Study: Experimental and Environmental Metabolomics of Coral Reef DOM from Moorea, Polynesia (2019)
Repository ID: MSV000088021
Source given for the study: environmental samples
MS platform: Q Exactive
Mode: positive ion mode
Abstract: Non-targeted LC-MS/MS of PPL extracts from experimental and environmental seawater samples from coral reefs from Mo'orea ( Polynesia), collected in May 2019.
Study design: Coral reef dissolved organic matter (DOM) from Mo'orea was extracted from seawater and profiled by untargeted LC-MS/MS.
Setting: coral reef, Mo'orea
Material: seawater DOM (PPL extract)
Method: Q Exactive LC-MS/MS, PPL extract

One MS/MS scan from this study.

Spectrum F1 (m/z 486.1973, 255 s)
114.091:90 115.095:30 227.176:28 228.179:25 285.113:24 299.128:30 313.144:26[C19H21O4+] 327.123:37[C19H19O5+] 341.139:43[C20H21O5+] 341.264:40 345.134:32[C19H21O6+] 359.112:33[C19H19O7+] 359.150:37[C20H23O6+] 369.133:43[C21H21O6+] 373.129:33[C20H21O7+] 377.120:27 387.105:25 387.144:81[C21H23O7+ loss of CH9NO4] 391.142:32 405.115:36 405.155:76[C21H25O8+ loss of CH7NO3] 415.136:64 423.175:31[C17H29NO11+•] 433.150:100[C22H25O9+ loss of 2 H2O + NH3] 451.116:37 451.167:87 468.326:32 469.181:36
Call: The ion is C22H32NO11+.
